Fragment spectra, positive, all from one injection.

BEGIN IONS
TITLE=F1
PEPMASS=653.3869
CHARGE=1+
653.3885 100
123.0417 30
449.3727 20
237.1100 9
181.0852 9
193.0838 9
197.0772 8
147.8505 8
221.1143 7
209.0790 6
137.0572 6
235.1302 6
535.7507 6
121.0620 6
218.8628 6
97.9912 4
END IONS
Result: Ion C33H58NaO11+, likely [M+Na]+ of C33H58O11; structure open. Likely class: Benzene and substituted derivatives. This ion alone may not settle the call. Eluted at 642 s.
Peak assignments: m/z 121.0620 C6H10NaO+; m/z 123.0417 C5H8NaO2+; m/z 137.0572 C6H10NaO2+; m/z 181.0852 C10H13O3+; m/z 193.0838 C9H14NaO3+; m/z 209.0790 C9H14NaO4+; m/z 221.1143 C11H18NaO3+; m/z 235.1302 C12H20NaO3+; m/z 237.1100 C11H18NaO4+; m/z 653.3885 C33H58NaO11+ (precursor)

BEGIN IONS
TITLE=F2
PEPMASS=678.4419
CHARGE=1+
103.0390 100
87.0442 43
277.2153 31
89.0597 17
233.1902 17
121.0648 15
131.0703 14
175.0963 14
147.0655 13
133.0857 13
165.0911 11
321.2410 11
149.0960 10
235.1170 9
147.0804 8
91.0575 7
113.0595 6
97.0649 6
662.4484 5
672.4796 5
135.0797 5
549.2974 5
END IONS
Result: Ion C34H64NO12+, likely [M+NH4]+ of C34H60O12; structure open. Eluted at 622 s.
Peak assignments: m/z 87.0442 C4H7O2+; m/z 89.0597 C4H9O2+; m/z 97.0649 C6H9O+; m/z 103.0390 C4H7O3+; m/z 113.0595 C6H9O2+; m/z 121.0648 C8H9O+; m/z 131.0703 C6H11O3+; m/z 133.0857 C6H13O3+; m/z 135.0797 C9H11O+; m/z 147.0655 C6H11O4+; m/z 147.0804 C10H11O+; m/z 149.0960 C10H13O+; m/z 165.0911 C10H13O2+; m/z 175.0963 C8H15O4+; m/z 233.1902 C16H25O+; m/z 235.1170 C10H19O6+
Ranked candidates for C34H60O12 [M+NH4]+: CC(C)(C)CC(C)(C)c1ccc(OCCOCCOCCOCCOCCOCCOCCOCCOCCOCC(=O)O)cc1 (in silico) 13%; CCCCCCCCc1ccc(OCCOCCOCCOCCOCCOCCOCCOCCOCCOCC(=O)O)cc1 9%; something else 78%

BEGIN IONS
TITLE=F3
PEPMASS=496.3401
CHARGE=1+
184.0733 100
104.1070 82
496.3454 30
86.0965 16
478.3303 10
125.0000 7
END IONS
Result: Level 3: LPC 16:0 | C24H50NO7P | [M+H]+. Eluted at 615 s.
Peak assignments: m/z 86.0965 C5H12N+; m/z 104.1070 C5H14NO+; m/z 125.0000 C2H6O4P+; m/z 184.0733 C5H15NO4P+; m/z 478.3303 C24H49NO6P+ (loss of H2O); m/z 496.3454 C24H51NO7P+ (precursor)

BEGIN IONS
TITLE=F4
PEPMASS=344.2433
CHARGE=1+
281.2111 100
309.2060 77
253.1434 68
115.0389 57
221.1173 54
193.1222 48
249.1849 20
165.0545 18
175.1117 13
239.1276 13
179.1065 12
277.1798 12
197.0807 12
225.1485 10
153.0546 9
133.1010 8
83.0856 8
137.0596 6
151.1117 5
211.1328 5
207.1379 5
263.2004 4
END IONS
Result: Ion C18H34NO5+, likely [M+NH4]+ of C18H30O5; structure open. Eluted at 617 s.
Peak assignments: m/z 83.0856 C6H11+; m/z 115.0389 C5H7O3+; m/z 133.1010 C10H13+; m/z 137.0596 C8H9O2+; m/z 151.1117 C10H15O+; m/z 153.0546 C8H9O3+; m/z 165.0545 C9H9O3+; m/z 175.1117 C12H15O+; m/z 179.1065 C11H15O2+; m/z 211.1328 C12H19O3+; m/z 225.1485 C13H21O3+; m/z 249.1849 C16H25O2+ (loss of C2H9NO3); m/z 263.2004 C17H27O2+ (loss of CH7NO3); m/z 277.1798 C17H25O3+ (loss of CH9NO2); m/z 281.2111 C17H29O3+ (loss of CH5NO2); m/z 309.2060 C18H29O4+ (loss of H2O + NH3)

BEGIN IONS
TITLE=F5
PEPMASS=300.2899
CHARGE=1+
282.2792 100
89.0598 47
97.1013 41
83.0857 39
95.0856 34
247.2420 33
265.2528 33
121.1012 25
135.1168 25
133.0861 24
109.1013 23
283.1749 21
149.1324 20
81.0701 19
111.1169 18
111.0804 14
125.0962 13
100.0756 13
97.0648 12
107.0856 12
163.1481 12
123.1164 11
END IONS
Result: Ion formula C18H38NO2+; adduct and structure open. Eluted at 614 s.
Peak assignments: m/z 81.0701 C6H9+; m/z 83.0857 C6H11+; m/z 95.0856 C7H11+; m/z 97.0648 C6H9O+; m/z 97.1013 C7H13+; m/z 107.0856 C8H11+; m/z 109.1013 C8H13+; m/z 111.0804 C7H11O+; m/z 111.1169 C8H15+; m/z 121.1012 C9H13+; m/z 123.1164 C9H15+; m/z 125.0962 C8H13O+; m/z 135.1168 C10H15+; m/z 149.1324 C11H17+; m/z 163.1481 C12H19+; m/z 247.2420 C18H31+ (loss of 2 H2O + NH3); m/z 265.2528 C18H33O+ (loss of H2O + NH3); m/z 282.2792 C18H36NO+ (loss of H2O)

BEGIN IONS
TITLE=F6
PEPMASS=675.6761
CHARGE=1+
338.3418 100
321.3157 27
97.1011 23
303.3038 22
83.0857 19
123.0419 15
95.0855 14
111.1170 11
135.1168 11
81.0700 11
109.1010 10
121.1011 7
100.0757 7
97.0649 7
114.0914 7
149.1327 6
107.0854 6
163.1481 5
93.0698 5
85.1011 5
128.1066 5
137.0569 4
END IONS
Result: Ion formula C44H87N2O2+; adduct and structure open. Likely class: Fatty Acyls. Eluted at 748 s.
Peak assignments: m/z 81.0700 C6H9+; m/z 83.0857 C6H11+; m/z 85.1011 C6H13+; m/z 93.0698 C7H9+; m/z 95.0855 C7H11+; m/z 97.0649 C6H9O+; m/z 97.1011 C7H13+; m/z 100.0757 C5H10NO+; m/z 107.0854 C8H11+; m/z 109.1010 C8H13+; m/z 111.1170 C8H15+; m/z 114.0914 C6H12NO+; m/z 121.1011 C9H13+; m/z 128.1066 C7H14NO+; m/z 135.1168 C10H15+; m/z 149.1327 C11H17+; m/z 163.1481 C12H19+; m/z 303.3038 C22H39+; m/z 321.3157 C22H41O+; m/z 338.3418 C22H44NO+

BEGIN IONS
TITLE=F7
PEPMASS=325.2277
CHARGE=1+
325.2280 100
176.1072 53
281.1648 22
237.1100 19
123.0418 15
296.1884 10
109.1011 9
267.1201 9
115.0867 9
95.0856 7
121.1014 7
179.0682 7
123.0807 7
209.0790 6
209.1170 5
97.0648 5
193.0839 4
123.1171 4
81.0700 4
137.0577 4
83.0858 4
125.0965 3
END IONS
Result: Ion formula C21H29N2O+; adduct and structure open. Likely class: Benzene and substituted derivatives. Eluted at 630 s.
Peak assignments: m/z 81.0700 C6H9+; m/z 83.0858 C6H11+; m/z 95.0856 C7H11+; m/z 97.0648 C6H9O+; m/z 109.1011 C8H13+; m/z 115.0867 C5H11N2O+; m/z 121.1014 C9H13+; m/z 123.0807 C8H11O+; m/z 123.1171 C9H15+; m/z 125.0965 C8H13O+; m/z 176.1072 C11H14NO+; m/z 281.1648 C18H21N2O+ (loss of C3H8); m/z 296.1884 C19H24N2O+•; m/z 325.2280 C21H29N2O+ (precursor)

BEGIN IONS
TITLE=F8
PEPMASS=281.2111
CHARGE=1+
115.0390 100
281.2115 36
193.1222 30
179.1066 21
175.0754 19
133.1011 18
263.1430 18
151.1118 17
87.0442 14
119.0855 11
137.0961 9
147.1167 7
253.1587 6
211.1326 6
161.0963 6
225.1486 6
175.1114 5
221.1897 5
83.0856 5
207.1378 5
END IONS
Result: Ion formula C17H29O3+; adduct and structure open. Eluted at 617 s.
Peak assignments: m/z 83.0856 C6H11+; m/z 87.0442 C4H7O2+; m/z 115.0390 C5H7O3+; m/z 119.0855 C9H11+; m/z 133.1011 C10H13+; m/z 137.0961 C9H13O+; m/z 147.1167 C11H15+; m/z 151.1118 C10H15O+; m/z 179.1066 C11H15O2+; m/z 193.1222 C12H17O2+ (loss of C5H12O); m/z 207.1378 C13H19O2+ (loss of C4H10O); m/z 211.1326 C12H19O3+ (loss of C5H10); m/z 221.1897 C15H25O+ (loss of C2H4O2); m/z 225.1486 C13H21O3+ (loss of C4H8); m/z 281.2115 C17H29O3+ (precursor)

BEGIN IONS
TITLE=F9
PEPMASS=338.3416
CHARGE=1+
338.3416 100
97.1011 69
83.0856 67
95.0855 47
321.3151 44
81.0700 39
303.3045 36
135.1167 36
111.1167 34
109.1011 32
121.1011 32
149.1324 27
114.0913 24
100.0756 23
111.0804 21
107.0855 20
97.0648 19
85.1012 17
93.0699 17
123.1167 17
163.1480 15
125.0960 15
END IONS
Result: Ion formula C22H44NO+; adduct and structure open. Likely class: Fatty Acyls. Possibly formed in the source. Eluted at 745 s.
Peak assignments: m/z 81.0700 C6H9+; m/z 83.0856 C6H11+; m/z 85.1012 C6H13+; m/z 93.0699 C7H9+; m/z 95.0855 C7H11+; m/z 97.0648 C6H9O+; m/z 97.1011 C7H13+; m/z 100.0756 C5H10NO+; m/z 107.0855 C8H11+; m/z 109.1011 C8H13+; m/z 111.0804 C7H11O+; m/z 111.1167 C8H15+; m/z 114.0913 C6H12NO+; m/z 121.1011 C9H13+; m/z 123.1167 C9H15+; m/z 125.0960 C8H13O+; m/z 135.1167 C10H15+; m/z 149.1324 C11H17+; m/z 163.1480 C12H19+; m/z 303.3045 C22H39+ (loss of H2O + NH3); m/z 321.3151 C22H41O+ (loss of NH3); m/z 338.3416 C22H44NO+ (precursor)

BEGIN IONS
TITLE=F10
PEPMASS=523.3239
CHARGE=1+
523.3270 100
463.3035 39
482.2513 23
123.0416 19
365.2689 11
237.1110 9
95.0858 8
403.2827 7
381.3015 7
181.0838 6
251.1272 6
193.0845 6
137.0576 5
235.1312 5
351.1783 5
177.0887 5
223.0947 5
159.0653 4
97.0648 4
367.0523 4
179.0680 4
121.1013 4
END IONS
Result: Ion C27H48NaO8+, likely [M+Na]+ of C27H48O8; structure open. Eluted at 682 s.
Peak assignments: m/z 95.0858 C7H11+; m/z 97.0648 C6H9O+; m/z 121.1013 C9H13+; m/z 123.0416 C5H8NaO2+; m/z 137.0576 C6H10NaO2+; m/z 159.0653 C7H11O4+; m/z 177.0887 C9H14NaO2+; m/z 179.0680 C8H12NaO3+; m/z 181.0838 C8H14NaO3+; m/z 193.0845 C9H14NaO3+; m/z 223.0947 C10H16NaO4+; m/z 235.1312 C12H20NaO3+; m/z 251.1272 C14H19O4+; m/z 351.1783 C17H28NaO6+; m/z 365.2689 C22H37O4+; m/z 403.2827 C23H40NaO4+; m/z 463.3035 C25H44NaO6+ (loss of C2H4O2); m/z 523.3270 C27H48NaO8+ (precursor)

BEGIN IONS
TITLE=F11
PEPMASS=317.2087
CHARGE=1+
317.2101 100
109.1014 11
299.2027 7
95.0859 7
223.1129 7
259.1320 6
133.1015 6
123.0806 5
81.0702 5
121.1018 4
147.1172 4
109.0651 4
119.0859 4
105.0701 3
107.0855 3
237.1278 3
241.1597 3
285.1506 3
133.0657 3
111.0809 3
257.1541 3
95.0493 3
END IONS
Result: Ion formula C18H30NaO3+; adduct and structure open. This ion alone may not settle the call. Eluted at 628 s.
Peak assignments: m/z 81.0702 C6H9+; m/z 95.0493 C6H7O+; m/z 95.0859 C7H11+; m/z 105.0701 C8H9+; m/z 107.0855 C8H11+; m/z 109.0651 C7H9O+; m/z 109.1014 C8H13+; m/z 111.0809 C7H11O+; m/z 119.0859 C9H11+; m/z 121.1018 C9H13+; m/z 123.0806 C8H11O+; m/z 133.0657 C9H9O+; m/z 133.1015 C10H13+; m/z 147.1172 C11H15+; m/z 317.2101 C18H30NaO3+ (precursor)

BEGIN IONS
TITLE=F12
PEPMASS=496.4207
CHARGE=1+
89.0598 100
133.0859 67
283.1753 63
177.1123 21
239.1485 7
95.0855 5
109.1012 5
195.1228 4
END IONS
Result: Ion C26H58NO7+, likely [M+NH4]+ of C26H54O7; structure open. Likely class: Organooxygen compounds. Eluted at 677 s.
Peak assignments: m/z 95.0855 C7H11+; m/z 109.1012 C8H13+; m/z 195.1228 C8H19O5+; m/z 239.1485 C10H23O6+; m/z 283.1753 C12H27O7+
Ranked candidates for C26H54O7 [M+NH4]+: 3,6,9,12,15,18-Hexaoxadotriacontan-1-ol, CCCCCCCCCCCCCCOCCOCCOCCOCCOCCOCCO 30%; CCCCCCCCCCCCC(C)OCCOCCOCCOCCOCCOCCO (in silico) 7%; something else 63%

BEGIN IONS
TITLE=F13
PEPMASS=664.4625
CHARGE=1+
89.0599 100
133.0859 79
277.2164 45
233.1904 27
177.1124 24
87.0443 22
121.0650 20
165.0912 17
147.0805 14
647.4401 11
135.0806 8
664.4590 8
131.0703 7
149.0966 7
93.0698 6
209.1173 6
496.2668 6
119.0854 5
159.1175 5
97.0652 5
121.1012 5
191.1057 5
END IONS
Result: Ion C34H66NO11+, likely [M+NH4]+ of C34H62O11; structure open. Eluted at 623 s.
Peak assignments: m/z 87.0443 C4H7O2+; m/z 89.0599 C4H9O2+; m/z 93.0698 C7H9+; m/z 97.0652 C6H9O+; m/z 119.0854 C9H11+; m/z 121.0650 C8H9O+; m/z 121.1012 C9H13+; m/z 131.0703 C6H11O3+; m/z 133.0859 C6H13O3+; m/z 135.0806 C9H11O+; m/z 147.0805 C10H11O+; m/z 149.0966 C10H13O+; m/z 159.1175 C12H15+; m/z 165.0912 C10H13O2+; m/z 177.1124 C8H17O4+; m/z 209.1173 C12H17O3+; m/z 233.1904 C16H25O+; m/z 277.2164 C18H29O2+; m/z 664.4590 C34H66NO11+ (precursor)
Ranked candidates for C34H62O11 [M+NH4]+: Oxtoxynol-10, CC(C)(C)CC(C)(C)c1ccc(OCCOCCOCCOCCOCCOCCOCCOCCOCCOCCO)cc1 48%; CCCCCCCCc1ccc(OCCOCCOCCOCCOCCOCCOCCOCCOCCOCCO)cc1 10%; something else 42%

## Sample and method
Source given for the study: environmental samples
Acquired on: Q Exactive
Preparation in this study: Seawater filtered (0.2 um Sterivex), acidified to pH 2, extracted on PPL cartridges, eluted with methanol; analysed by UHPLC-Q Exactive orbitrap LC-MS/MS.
Run details: material: seawater dissolved organic matter extract; extract: PPL solid-phase extraction, methanol eluate; setting: dark incubation experiment
Project: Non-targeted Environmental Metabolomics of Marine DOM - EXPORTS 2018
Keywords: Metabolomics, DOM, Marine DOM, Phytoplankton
